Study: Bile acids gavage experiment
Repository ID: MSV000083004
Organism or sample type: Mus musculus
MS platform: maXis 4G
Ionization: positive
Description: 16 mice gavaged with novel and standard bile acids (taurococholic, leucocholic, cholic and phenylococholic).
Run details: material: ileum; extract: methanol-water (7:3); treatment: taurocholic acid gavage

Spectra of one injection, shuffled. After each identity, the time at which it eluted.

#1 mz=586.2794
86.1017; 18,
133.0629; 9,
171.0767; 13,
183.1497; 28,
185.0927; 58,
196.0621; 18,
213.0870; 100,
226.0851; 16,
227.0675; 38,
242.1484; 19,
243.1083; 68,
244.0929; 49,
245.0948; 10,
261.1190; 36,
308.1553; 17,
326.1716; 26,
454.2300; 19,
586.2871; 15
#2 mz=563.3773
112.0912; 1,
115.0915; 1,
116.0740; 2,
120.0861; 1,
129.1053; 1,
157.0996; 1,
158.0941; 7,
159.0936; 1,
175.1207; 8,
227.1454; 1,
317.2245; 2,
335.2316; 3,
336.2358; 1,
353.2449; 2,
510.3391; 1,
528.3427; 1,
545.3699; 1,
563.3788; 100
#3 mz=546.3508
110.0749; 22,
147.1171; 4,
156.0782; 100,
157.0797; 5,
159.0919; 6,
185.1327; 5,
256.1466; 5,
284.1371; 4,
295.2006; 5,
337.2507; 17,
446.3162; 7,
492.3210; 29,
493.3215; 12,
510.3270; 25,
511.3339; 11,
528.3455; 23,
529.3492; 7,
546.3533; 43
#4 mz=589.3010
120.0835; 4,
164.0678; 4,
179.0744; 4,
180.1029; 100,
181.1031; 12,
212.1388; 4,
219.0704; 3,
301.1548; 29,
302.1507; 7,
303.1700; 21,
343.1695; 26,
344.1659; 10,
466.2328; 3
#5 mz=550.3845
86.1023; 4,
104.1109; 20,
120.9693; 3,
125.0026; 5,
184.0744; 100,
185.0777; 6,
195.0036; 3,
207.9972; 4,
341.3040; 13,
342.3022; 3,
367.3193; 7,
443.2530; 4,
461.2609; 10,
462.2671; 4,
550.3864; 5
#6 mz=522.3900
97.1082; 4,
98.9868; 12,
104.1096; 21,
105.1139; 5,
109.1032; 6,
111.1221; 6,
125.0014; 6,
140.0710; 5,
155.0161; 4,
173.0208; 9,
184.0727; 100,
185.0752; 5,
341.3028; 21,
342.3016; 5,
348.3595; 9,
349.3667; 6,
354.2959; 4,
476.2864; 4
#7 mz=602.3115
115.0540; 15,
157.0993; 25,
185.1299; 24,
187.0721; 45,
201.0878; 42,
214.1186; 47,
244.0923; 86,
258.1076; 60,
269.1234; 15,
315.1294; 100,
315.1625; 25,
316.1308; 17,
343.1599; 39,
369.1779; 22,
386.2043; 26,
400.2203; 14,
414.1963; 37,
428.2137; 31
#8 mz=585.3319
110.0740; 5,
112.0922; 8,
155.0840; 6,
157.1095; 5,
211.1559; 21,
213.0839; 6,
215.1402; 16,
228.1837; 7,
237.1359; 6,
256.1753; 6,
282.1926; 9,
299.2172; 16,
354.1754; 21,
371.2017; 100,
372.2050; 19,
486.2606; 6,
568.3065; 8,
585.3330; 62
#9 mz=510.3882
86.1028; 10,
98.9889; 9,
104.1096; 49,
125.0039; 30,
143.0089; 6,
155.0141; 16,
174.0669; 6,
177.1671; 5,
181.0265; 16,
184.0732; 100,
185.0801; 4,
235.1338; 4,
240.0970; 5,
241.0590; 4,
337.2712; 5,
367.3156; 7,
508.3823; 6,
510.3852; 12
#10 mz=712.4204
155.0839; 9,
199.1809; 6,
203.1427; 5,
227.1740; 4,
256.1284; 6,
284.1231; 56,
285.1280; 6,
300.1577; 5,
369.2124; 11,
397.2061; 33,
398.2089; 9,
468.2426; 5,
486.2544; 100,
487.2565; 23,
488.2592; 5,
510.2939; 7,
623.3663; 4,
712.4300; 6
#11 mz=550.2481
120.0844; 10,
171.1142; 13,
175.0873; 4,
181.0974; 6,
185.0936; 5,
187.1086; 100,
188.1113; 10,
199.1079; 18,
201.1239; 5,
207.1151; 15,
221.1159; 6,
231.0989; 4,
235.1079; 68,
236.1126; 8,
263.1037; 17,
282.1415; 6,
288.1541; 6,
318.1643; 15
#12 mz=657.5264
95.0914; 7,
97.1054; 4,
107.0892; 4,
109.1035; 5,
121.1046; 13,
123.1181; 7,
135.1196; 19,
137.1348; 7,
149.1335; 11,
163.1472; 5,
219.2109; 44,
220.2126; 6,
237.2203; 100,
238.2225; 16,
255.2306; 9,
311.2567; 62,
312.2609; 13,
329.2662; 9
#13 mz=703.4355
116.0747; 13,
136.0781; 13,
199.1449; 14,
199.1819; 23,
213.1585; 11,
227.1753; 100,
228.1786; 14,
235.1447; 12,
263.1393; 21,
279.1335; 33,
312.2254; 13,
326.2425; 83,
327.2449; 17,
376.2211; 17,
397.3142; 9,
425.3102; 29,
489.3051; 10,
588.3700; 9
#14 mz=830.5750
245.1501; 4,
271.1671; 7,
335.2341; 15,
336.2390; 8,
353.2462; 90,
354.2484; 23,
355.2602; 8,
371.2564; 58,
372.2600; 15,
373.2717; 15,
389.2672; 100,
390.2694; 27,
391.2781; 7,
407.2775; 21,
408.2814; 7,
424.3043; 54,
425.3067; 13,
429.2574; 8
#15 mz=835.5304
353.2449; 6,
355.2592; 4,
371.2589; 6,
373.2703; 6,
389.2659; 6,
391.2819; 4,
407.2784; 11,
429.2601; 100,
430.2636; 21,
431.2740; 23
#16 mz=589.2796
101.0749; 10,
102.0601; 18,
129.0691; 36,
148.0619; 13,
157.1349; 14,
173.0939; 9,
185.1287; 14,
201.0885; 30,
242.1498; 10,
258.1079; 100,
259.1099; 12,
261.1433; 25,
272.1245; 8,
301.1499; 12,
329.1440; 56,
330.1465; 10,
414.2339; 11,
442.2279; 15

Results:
1 (586.2794): Ion C24H40N7O10+, likely [M+H]+ of C24H39N7O10; structure open. Likely class: Polypeptides. It comes off at 2.2 min.
Peak assignments: 586.2871: C24H40N7O10+ (precursor) | 454.2300: C20H32N5O7+ | 326.1716: C15H24N3O5+ | 308.1553: C10H22N5O6+ | 261.1190: C9H17N4O5+ | 244.0929: C9H14N3O5+ | 242.1484: C9H18N6O2+• | 226.0851: C12H10N4O+• | 213.0870: C9H13N2O4+ | 196.0621: C10H6N5+ | 185.0927: C8H13N2O3+ | 183.1497: C10H19N2O+ | 171.0767: C7H11N2O3+
Possible structures for C24H39N7O10 [M+H]+ (probability): CC(C)CC(NC(=O)C1CCCN1C(=O)C(N)CC(=O)O)C(=O)NC(CCC(N)=O)C(=O)NC(CC(N)=O)C(=O)O (in silico): 12% | something else: 88%
2 (563.3773): The ion is C30H51N4O6+. Likely class: Steroids and steroid derivatives. It comes off at 4.4 min.
Peak assignments: 563.3788: C30H51N4O6+ (precursor) | 545.3699: C30H49N4O5+ | 528.3427: C30H46N3O5+ | 510.3391: C26H46N4O6+• | 353.2449: C19H33N2O4+ | 335.2316: C19H31N2O3+
3 (546.3508): Formula C30H47N3O6, ion [M+H]+. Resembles His-CA (C(CC(=O)NC(Cc1c[nH]cn1)C(=O)O)C(C)C1CCC2C3C(O)CC4CC(O)CCC4(C)C3CC(O)C12C) but not peak for peak; possibly an isomer. It comes off at 4.5 min.
Peak assignments: 546.3533: C30H48N3O6+ (precursor) | 528.3455: C30H46N3O5+ | 492.3210: C30H42N3O3+ | 446.3162: C29H40N3O+ | 337.2507: C19H33N2O3+ | 295.2006: C16H27N2O3+ | 185.1327: C14H17+ | 147.1171: C11H15+
4 (589.3010): Ion C33H41N4O6+, likely [M+H]+ of C33H40N4O6; structure open. Likely class: Tetrapyrroles and derivatives. It comes off at 5.6 min.
Peak assignments: 344.1659: C23H22NO2+ | 343.1695: C24H23O2+ | 303.1700: C17H23N2O3+ | 302.1507: C16H20N3O3+ | 301.1548: C17H21N2O3+ | 180.1029: C10H14NO2+
Possible structures for C33H40N4O6 [M+H]+ (probability): C=CC1=C(C)C(Cc2[nH]c(Cc3[nH]c(CC4NC(=O)C(C)=C4C=C)c(C)c3CCC(=O)O)c(CCC(=O)O)c2C)NC1=O: 40% | C=CC1=C(C)C(Cc2[nH]c(Cc3[nH]c(CC4NC(=O)C(C=C)=C4C)c(C)c3CCC(=O)O)c(CCC(=O)O)c2C)NC1=O (in silico): 3% | something else: 57%
5 (550.3845): [M+H]+ of LPC 20:1, C28H56NO7P. It comes off at 7.5 min.
Peak assignments: 550.3864: C28H57NO7P+ (precursor) | 367.3193: C23H43O3+ | 341.3040: C21H41O3+ | 184.0744: C5H15NO4P+
6 (522.3900): Ion C27H57NO6P+, likely [M+H]+ of C27H56NO6P; structure open. It comes off at 8.2 min.
Peak assignments: 342.3016: C20H40NO3+ | 184.0727: C5H15NO4P+ | 173.0208: C3H10O6P+ | 140.0710: C7H10NO2+
Possible structures for C27H56NO6P [M+H]+ (probability): CCCCCCCCCCCCCCCCCCC(COP(=O)([O-])OCC[N+](C)(C)C)OC(C)=O: 23% | something else: 77%
7 (602.3115): Ion C25H44N7O10+, likely [M+H]+ of C25H43N7O10; structure open. Likely class: Polypeptides. It comes off at 2.9 min.
Peak assignments: 428.2137: C18H30N5O7+ | 244.0923: C9H14N3O5+ | 214.1186: C9H16N3O3+ | 115.0540: C9H7+
8 (585.3319): Ion C25H45N8O8+, likely [M+H]+ of C25H44N8O8; structure open. Likely class: Polypeptides. It comes off at 2.6 min.
Peak assignments: 585.3330: C25H45N8O8+ (precursor) | 568.3065: C25H42N7O8+ | 215.1402: C10H19N2O3+ | 211.1559: C10H19N4O+
Possible structures for C25H44N8O8 [M+H]+ (probability): CC(C)C(NC(=O)C1CCCN1C(=O)C(CC(=O)O)NC(=O)C(NC(=O)C(N)CCCNC(=N)N)C(C)C)C(=O)O (in silico): 17% | something else: 83%
9 (510.3882): Ion C26H57NO6P+, likely [M+H]+ of C26H56NO6P; structure open. Likely class: Glycerophospholipids. It comes off at 7.5 min.
Peak assignments: 235.1338: C14H19O3+ | 184.0732: C5H15NO4P+ | 181.0265: C5H10O5P+
10 (712.4204): Ion C33H58N7O10+, likely [M+H]+ of C33H57N7O10; structure open. It comes off at 3.6 min.
Peak assignments: 712.4300: C33H58N7O10+ (precursor) | 510.2939: C24H40N5O7+ | 468.2426: C16H34N7O9+ | 300.1577: C14H18N7O+ | 203.1427: C14H19O+ | 199.1809: C11H23N2O+
11 (550.2481): Ion C25H36N5O9+, likely [M+H]+ of C25H35N5O9; structure open. Likely class: Polypeptides. It comes off at 3.0 min.
Peak assignments: 282.1415: C8H20N5O6+ | 263.1037: C13H15N2O4+ | 235.1079: C12H15N2O3+ | 231.0989: C9H15N2O5+ | 201.1239: C9H17N2O3+ | 199.1079: C9H15N2O3+ | 187.1086: C8H15N2O3+ | 181.0974: C9H13N2O2+ | 175.0873: C10H11N2O+
Possible structures for C25H35N5O9 [M+H]+ (probability): CC(NC(=O)C1CCCN1C(=O)C(NC(=O)C(Cc1ccccc1)NC(=O)C(N)CC(=O)O)C(C)O)C(=O)O (in silico): 21% | something else: 79%
12 (657.5264): The ion is C38H73O8+. It comes off at 7.6 min.
Peak assignments: 311.2567: C19H35O3+ | 237.2203: C16H29O+ | 219.2109: C16H27+ | 149.1335: C11H17+
13 (703.4355): Ion C36H59N6O8+, likely [M+H]+ of C36H58N6O8; structure open. It comes off at 4.1 min.
Peak assignments: 397.3142: C16H41N6O5+ | 312.2254: C11H30N5O5+ | 279.1335: C14H19N2O4+ | 263.1393: C14H19N2O3+ | 235.1447: C13H19N2O2+ | 227.1753: C12H23N2O2+ | 199.1449: C10H19N2O2+
Possible structures for C36H58N6O8 [M+H]+ (probability): CC(C)CC(N)C(=O)NC(CC(C)C)C(=O)NC(C(=O)NC(C(=O)NC(Cc1ccc(O)cc1)C(=O)N1CCCC1C(=O)O)C(C)C)C(C)C (in silico): 11% | something else: 89%
14 (830.5750): The ion is C48H80NO10+. This ion alone may not settle the call. It comes off at 5.1 min.
Peak assignments: 429.2574: C33H33+ | 407.2775: C24H39O5+ | 389.2672: C24H37O4+ | 353.2462: C24H33O2+ | 336.2390: C16H34NO6+
15 (835.5304): Best ion formula, uncertain: C48H76NaO10+. Likely class: Steroids and steroid derivatives. It comes off at 5.3 min.
Peak assignments: 431.2740: C33H35+ | 391.2819: C22H40NaO4+ | 389.2659: C22H38NaO4+ | 373.2703: C22H38NaO3+ | 371.2589: C24H35O3+ | 353.2449: C22H34NaO2+
16 (589.2796): Ion C24H41N6O11+, likely [M+H]+ of C24H40N6O11; structure open. Likely class: Carboxylic acids and derivatives. It comes off at 2.7 min.
Peak assignments: 329.1440: C12H25O10+ | 272.1245: C11H18N3O5+ | 258.1079: C10H16N3O5+ | 242.1498: C11H20N3O3+ | 201.0885: C9H9N6+ | 185.1287: C9H17N2O2+ | 148.0619: C6H6N5+ | 129.0691: C10H9+
